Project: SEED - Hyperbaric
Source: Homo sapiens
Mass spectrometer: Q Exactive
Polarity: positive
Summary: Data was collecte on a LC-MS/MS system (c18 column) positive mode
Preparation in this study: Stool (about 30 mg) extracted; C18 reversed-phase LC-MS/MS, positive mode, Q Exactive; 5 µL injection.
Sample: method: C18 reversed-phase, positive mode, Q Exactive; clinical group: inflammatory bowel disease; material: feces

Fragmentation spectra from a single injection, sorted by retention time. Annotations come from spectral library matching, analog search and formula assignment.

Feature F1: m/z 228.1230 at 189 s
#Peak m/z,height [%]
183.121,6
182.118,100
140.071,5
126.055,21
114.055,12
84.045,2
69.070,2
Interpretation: Ion C11H18NO4+, likely [M+H]+ of C11H17NO4; structure open. Likely class: Carboxylic acids and derivatives.
Possible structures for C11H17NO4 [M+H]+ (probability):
2-(2,6-dioxopiperidin-1-yl)-4-methylpentanoic acid, CC(C)CC(C(=O)O)N1C(=O)CCCC1=O: 15%
2-(2,6-dioxopiperidin-1-yl)-3-methylpentanoic acid, CCC(C)C(C(=O)O)N1C(=O)CCCC1=O: 14%
2-(2,6-dioxopiperidin-1-yl)hexanoic acid, CCCCC(C(=O)O)N1C(=O)CCCC1=O: 8%
other: 63%
Annotated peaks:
114.055: C5H8NO2+
126.055: C6H8NO2+
140.071: C7H10NO2+
182.118: C10H16NO2+

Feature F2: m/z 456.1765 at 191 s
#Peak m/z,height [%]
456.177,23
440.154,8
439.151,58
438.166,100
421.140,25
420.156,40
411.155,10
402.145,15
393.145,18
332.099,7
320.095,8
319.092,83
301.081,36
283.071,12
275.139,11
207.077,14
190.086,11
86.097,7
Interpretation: Composition C23H26N3O7+; not identified further.
Possible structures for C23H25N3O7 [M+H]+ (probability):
CN(C)c1ccc(O)c2c(O)c3c(cc12)CC1C(N(C)C)C(=O)C(C(N)=O)=C(O)C1(O)C3=O: 12%
NC(=O)C1=C(O)C2(O)C(=O)C3=C(O)c4c(O)ccc(N5CCCC5)c4CC3CC2C(N)C1=O: 7%
other: 81%
Annotated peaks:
86.097: C5H12N+
190.086: C11H12NO2+
207.077: C10H11N2O3+
275.139: C15H19N2O3+
283.071: C15H11N2O4+
301.081: C15H13N2O5+
319.092: C15H15N2O6+
393.145: C22H21N2O5+
402.145: C23H20N3O4+
411.155: C22H23N2O6+
420.156: C23H22N3O5+
421.140: C23H21N2O6+
438.166: C23H24N3O6+
439.151: C23H23N2O7+
456.177: C23H26N3O7+ precursor

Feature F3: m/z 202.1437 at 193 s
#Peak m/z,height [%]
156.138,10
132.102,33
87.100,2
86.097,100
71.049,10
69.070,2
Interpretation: Ion C10H20NO3+, likely [M+H]+ of C10H19NO3; structure open. Likely class: Carboxylic acids and derivatives.
Annotated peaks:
71.049: C4H7O+
86.097: C5H12N+
132.102: C6H14NO2+
156.138: C9H18NO+

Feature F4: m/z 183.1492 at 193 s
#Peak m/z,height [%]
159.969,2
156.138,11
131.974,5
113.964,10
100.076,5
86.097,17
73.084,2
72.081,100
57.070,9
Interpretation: Composition C10H19N2O+; not identified further.
Annotated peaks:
57.070: C4H9+
72.081: C4H10N+
86.097: C5H12N+
100.076: C5H10NO+
156.138: C9H18NO+

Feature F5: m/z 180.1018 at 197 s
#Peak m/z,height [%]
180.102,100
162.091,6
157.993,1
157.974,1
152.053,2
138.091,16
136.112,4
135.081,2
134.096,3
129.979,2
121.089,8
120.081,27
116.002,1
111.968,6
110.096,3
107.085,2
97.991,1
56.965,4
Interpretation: Composition C10H14NO2+; not identified further.
Annotated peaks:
107.085: C8H11+
110.096: C7H12N+
120.081: C8H10N+
121.089: C8H11N+•
134.096: C9H12N+
135.081: C9H11O+
136.112: C9H14N+
138.091: C8H12NO+
162.091: C10H12NO+
180.102: C10H14NO2+ precursor

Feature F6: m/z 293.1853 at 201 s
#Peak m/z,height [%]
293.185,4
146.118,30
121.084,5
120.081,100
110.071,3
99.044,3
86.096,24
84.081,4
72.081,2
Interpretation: Ion C16H25N2O3+, likely [M+H]+ of C16H24N2O3; structure open. Likely class: Carboxylic acids and derivatives.
Possible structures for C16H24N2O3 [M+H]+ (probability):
COC(=O)C(CC(C)C)NC(=O)C(N)Cc1ccccc1: 46%
COC(=O)C(Cc1ccccc1)NC(=O)C(N)CC(C)C: 7%
CCC(C)C(NC(=O)C(N)Cc1ccccc1)C(=O)OC (in silico): 3%
other: 44%
Annotated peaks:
86.096: C5H12N+
120.081: C8H10N+
146.118: C7H16NO2+
293.185: C16H25N2O3+ precursor

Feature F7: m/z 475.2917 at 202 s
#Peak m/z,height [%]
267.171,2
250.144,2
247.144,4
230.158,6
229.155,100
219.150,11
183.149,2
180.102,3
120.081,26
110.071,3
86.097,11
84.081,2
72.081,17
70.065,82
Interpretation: Composition C25H39N4O5+; not identified further. Likely class: Polypeptides.
Annotated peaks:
70.065: C4H8N+
72.081: C4H10N+
86.097: C5H12N+
120.081: C8H10N+
219.150: C13H19N2O+
229.155: C11H21N2O3+

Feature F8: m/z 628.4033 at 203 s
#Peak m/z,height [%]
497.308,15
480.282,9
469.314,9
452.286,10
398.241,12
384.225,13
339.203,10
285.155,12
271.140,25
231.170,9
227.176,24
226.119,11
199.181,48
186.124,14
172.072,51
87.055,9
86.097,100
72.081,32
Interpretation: Ion C29H54N7O8+, likely [M+H]+ of C29H53N7O8; structure open.
Annotated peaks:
72.081: C4H10N+
86.097: C5H12N+
87.055: C3H7N2O+
172.072: C6H10N3O3+
186.124: C8H16N3O2+
199.181: C11H23N2O+
226.119: C10H16N3O3+
227.176: C12H23N2O2+
231.170: C11H23N2O3+
384.225: C17H30N5O5+
398.241: C18H32N5O5+
452.286: C22H38N5O5+
480.282: C23H38N5O6+
497.308: C23H41N6O6+

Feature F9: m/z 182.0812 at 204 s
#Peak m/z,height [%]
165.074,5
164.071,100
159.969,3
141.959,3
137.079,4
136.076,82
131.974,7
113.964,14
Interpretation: Ion C9H12NO3+, likely [M+H]+ of C9H11NO3; structure open.
Annotated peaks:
136.076: C8H10NO+
164.071: C9H10NO2+

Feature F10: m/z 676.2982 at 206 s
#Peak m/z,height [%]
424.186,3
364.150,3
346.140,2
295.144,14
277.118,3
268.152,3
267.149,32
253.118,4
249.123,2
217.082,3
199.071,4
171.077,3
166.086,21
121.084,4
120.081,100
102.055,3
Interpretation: Ion C35H42N5O9+, likely [M+H]+ of C35H41N5O9; structure open. Likely class: Carboxylic acids and derivatives.
Possible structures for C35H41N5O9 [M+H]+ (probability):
NC(Cc1ccccc1)C(=O)NC(Cc1ccccc1)C(=O)NC(CCC(=O)O)C(=O)NC(CO)C(=O)NC(Cc1ccccc1)C(=O)O (in silico): 20%
other: 80%
Annotated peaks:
120.081: C8H10N+
166.086: C9H12NO2+
199.071: C8H11N2O4+
253.118: C12H17N2O4+
267.149: C17H19N2O+
295.144: C18H19N2O2+

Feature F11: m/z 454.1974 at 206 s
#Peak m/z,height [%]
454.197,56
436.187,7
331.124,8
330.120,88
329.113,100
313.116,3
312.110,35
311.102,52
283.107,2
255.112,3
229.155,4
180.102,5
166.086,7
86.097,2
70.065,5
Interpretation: C24H28N3O6+ fits the precursor and fragments; [M+H]+ of C24H27N3O6. Structure not assigned.
Annotated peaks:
70.065: C4H8N+
166.086: C9H12NO2+
180.102: C10H14NO2+
311.102: C17H15N2O4+
312.110: C17H16N2O4+•
329.113: C17H17N2O5+
330.120: C17H18N2O5+•
436.187: C24H26N3O5+
454.197: C24H28N3O6+ precursor

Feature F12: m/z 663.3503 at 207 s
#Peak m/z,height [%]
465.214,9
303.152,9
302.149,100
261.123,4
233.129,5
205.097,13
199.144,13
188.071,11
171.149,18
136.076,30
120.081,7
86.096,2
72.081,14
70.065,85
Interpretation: Ion C35H47N6O7+, likely [M+H]+ of C35H46N6O7; structure open. Likely class: Polypeptides.
Possible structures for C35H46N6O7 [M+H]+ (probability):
Tynorphin, CC(C)C(N)C(=O)NC(C(=O)NC(Cc1ccc(O)cc1)C(=O)N1CCCC1C(=O)NC(Cc1c[nH]c2ccccc12)C(=O)O)C(C)C: 48%
other: 52%
Annotated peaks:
70.065: C4H8N+
72.081: C4H10N+
120.081: C8H10N+
136.076: C8H10NO+
171.149: C9H19N2O+
188.071: C11H10NO2+
199.144: C10H19N2O2+
205.097: C11H13N2O2+
233.129: C13H17N2O2+
302.149: C16H20N3O3+
465.214: C25H29N4O5+

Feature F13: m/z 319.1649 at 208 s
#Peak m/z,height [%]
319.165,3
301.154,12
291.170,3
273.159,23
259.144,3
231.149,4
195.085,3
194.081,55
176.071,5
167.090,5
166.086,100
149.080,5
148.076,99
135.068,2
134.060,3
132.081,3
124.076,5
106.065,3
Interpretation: Composition C17H23N2O4+; not identified further.
Annotated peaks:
124.076: C7H10NO+
148.076: C9H10NO+
166.086: C9H12NO2+
176.071: C10H10NO2+
194.081: C10H12NO3+
231.149: C14H19N2O+
273.159: C16H21N2O2+
301.154: C17H21N2O3+
319.165: C17H23N2O4+ precursor

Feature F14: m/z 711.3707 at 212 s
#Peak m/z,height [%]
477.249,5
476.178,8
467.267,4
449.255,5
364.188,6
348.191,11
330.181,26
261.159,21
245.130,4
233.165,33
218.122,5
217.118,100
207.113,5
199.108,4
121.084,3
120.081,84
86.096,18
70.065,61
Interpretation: Ion C36H51N6O9+, likely [M+H]+ of C36H50N6O9; structure open. Likely class: Polypeptides.
Annotated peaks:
70.065: C4H8N+
86.096: C5H12N+
120.081: C8H10N+
199.108: C9H15N2O3+
207.113: C11H15N2O2+
217.118: C9H17N2O4+
233.165: C14H21N2O+
261.159: C15H21N2O2+
330.181: C18H24N3O3+
348.191: C18H26N3O4+
476.178: C21H26N5O8+

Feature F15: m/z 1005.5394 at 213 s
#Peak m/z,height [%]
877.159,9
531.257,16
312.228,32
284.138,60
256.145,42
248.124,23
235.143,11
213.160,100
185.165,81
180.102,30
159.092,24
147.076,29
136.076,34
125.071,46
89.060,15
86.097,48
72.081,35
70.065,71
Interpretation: Ion C50H73N10O12+, likely [M+H]+ of C50H72N10O12; structure open. Likely class: Polypeptides.
Possible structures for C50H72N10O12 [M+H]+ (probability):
CC(C)CC(N)C(=O)NC(C(=O)NC(C(=O)NC(Cc1ccc(O)cc1)C(=O)N1CCCC1C(=O)NC(Cc1c[nH]c2ccccc12)C(=O)NC(C(=O)NC(CCC(N)=O)C(=O)O)C(C)O)C(C)C)C(C)C (in silico): 13%
other: 87%
Annotated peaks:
70.065: C4H8N+
72.081: C4H10N+
86.097: C5H12N+
125.071: C6H9N2O+
136.076: C8H10NO+
147.076: C5H11N2O3+
159.092: C10H11N2+
180.102: C10H14NO2+
185.165: C10H21N2O+
213.160: C11H21N2O2+
248.124: C9H18N3O5+
256.145: C15H18N3O+
284.138: C12H14N9+
312.228: C16H30N3O3+

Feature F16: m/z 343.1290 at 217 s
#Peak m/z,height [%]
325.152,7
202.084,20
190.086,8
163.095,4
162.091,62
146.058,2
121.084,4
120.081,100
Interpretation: Formula C18H18N2O5 ([M+H]+), rings plus double bonds: 11. No structure assigned.
Annotated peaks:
120.081: C8H10N+
162.091: C10H12NO+
190.086: C11H12NO2+

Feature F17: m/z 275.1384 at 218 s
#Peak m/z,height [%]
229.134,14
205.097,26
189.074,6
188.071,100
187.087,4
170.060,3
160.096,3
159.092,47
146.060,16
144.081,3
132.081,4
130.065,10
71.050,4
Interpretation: Ion C15H19N2O3+, likely [M+H]+ of C15H18N2O3; structure open. Likely class: Carboxylic acids and derivatives.
Possible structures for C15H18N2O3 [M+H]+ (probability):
3-(1H-indol-3-yl)-2-(2-methylpropanamido)propanoic acid, CC(C)C(=O)NC(Cc1c[nH]c2ccccc12)C(=O)O: 7%
C4:0 N-Acyl Tryptophan, CCCC(=O)NC(Cc1c[nH]c2ccccc12)C(=O)O (in silico): 5%
other: 88%
Annotated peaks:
130.065: C9H8N+
132.081: C9H10N+
146.060: C9H8NO+
159.092: C10H11N2+
187.087: C11H11N2O+
188.071: C11H10NO2+
205.097: C11H13N2O2+
229.134: C14H17N2O+

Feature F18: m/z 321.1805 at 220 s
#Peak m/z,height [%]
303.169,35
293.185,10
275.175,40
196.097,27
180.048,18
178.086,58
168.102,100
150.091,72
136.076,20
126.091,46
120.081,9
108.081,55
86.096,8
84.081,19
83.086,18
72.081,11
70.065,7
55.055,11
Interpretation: Ion C17H25N2O4+, likely [M+H]+ of C17H24N2O4; structure open.
Annotated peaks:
55.055: C4H7+
70.065: C4H8N+
72.081: C4H10N+
83.086: C6H11+
84.081: C5H10N+
86.096: C5H12N+
108.081: C7H10N+
120.081: C8H10N+
126.091: C7H12NO+
136.076: C8H10NO+
150.091: C9H12NO+
168.102: C9H14NO2+
178.086: C10H12NO2+
196.097: C10H14NO3+
275.175: C16H23N2O2+
293.185: C16H25N2O3+
303.169: C17H23N2O3+

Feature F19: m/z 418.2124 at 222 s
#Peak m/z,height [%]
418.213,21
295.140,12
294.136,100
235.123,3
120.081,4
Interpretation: Unassigned.

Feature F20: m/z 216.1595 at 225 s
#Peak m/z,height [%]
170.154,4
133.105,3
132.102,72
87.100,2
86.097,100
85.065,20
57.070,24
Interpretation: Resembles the [M+H]+ spectrum of Leu-C7:0 (CCCCCCC(=O)NC(CC(C)C)C(=O)O, m/z 244.1907); the precursor differs by -C2H4. So [M+H]+ of C11H21NO3.
Annotated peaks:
57.070: C4H9+
85.065: C5H9O+
86.097: C5H12N+
132.102: C6H14NO2+
170.154: C10H20NO+

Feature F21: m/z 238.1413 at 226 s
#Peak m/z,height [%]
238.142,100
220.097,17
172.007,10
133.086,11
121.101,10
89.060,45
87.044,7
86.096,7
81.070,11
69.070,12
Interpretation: Ion C11H21NNaO3+, likely [M+Na]+ of C11H21NO3; structure open. Likely class: Carboxylic acids and derivatives. This ion alone may not settle the call.
Annotated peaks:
69.070: C5H9+
81.070: C6H9+
86.096: C5H12N+
87.044: C4H7O2+
121.101: C9H13+
238.142: C11H21NNaO3+ precursor

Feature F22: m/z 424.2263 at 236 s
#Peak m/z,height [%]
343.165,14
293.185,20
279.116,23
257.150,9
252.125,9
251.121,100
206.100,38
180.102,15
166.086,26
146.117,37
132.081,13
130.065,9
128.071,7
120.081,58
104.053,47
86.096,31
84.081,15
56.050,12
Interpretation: Ion C21H34N3O4S+, likely [M+H]+ of C21H33N3O4S; structure open.
Possible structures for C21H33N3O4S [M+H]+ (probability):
COC(=O)C(CC(C)C)NC(=O)C(Cc1ccccc1)NC(=O)C(N)CCSC (in silico): 14%
CCC(C)C(NC(=O)C(Cc1ccccc1)NC(=O)C(N)CCSC)C(=O)OC (in silico): 3%
other: 83%
Annotated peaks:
56.050: C3H6N+
84.081: C5H10N+
86.096: C5H12N+
104.053: C4H10NS+
120.081: C8H10N+
128.071: C6H10NO2+
130.065: C9H8N+
132.081: C9H10N+
146.117: C7H16NO2+
166.086: C9H12NO2+
180.102: C10H14NO2+
206.100: C12H16NS+
251.121: C13H19N2OS+
257.150: C12H21N2O4+
279.116: C14H19N2O2S+
293.185: C16H25N2O3+

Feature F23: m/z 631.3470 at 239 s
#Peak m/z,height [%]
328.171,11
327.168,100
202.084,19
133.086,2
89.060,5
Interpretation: Unassigned.

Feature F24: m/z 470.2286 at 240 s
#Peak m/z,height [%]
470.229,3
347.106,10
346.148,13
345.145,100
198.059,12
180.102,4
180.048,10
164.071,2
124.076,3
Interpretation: Unassigned.

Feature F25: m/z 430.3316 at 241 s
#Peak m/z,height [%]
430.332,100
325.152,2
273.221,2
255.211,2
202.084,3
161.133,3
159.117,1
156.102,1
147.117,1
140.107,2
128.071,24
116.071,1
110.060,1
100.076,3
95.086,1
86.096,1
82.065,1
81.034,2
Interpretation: Composition C27H44NO3+; not identified further.
Annotated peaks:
81.034: C5H5O+
100.076: C5H10NO+
128.071: C6H10NO2+
140.107: C8H14NO+
156.102: C8H14NO2+
161.133: C12H17+
255.211: C19H27+
273.221: C19H29O+
430.332: C27H44NO3+ precursor

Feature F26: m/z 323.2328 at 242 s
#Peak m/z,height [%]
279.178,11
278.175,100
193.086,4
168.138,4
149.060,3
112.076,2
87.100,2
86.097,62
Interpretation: Formula only (level 4): C18H30N2O3, [M+H]+.
Annotated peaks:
86.097: C5H12N+
278.175: C16H24NO3+

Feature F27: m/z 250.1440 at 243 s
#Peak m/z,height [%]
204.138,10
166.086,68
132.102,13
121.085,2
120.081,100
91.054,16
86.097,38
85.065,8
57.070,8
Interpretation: Putatively 2-pentanamido-3-phenylpropanoic acid (C14H19NO3, [M+H]+): c1ccccc1CC(NC(=O)CCCC)C(=O)O.
Annotated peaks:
57.070: C4H9+
85.065: C5H9O+
86.097: C5H12N+
91.054: C7H7+ benzyl/tropylium
120.081: C8H10N+ phenylalanine immonium
132.102: C6H14NO2+
166.086: C9H12NO2+
204.138: C13H18NO+

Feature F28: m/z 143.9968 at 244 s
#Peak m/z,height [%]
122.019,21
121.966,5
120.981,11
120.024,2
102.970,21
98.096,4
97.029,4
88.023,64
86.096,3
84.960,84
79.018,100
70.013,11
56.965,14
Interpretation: No annotation.

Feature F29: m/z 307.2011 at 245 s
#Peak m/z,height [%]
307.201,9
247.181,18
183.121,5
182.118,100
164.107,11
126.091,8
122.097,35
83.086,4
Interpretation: Ion formula probably C17H27N2O3+.
Annotated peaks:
122.097: C8H12N+
126.091: C7H12NO+
164.107: C10H14NO+
182.118: C10H16NO2+
247.181: C15H23N2O+
307.201: C17H27N2O3+ precursor
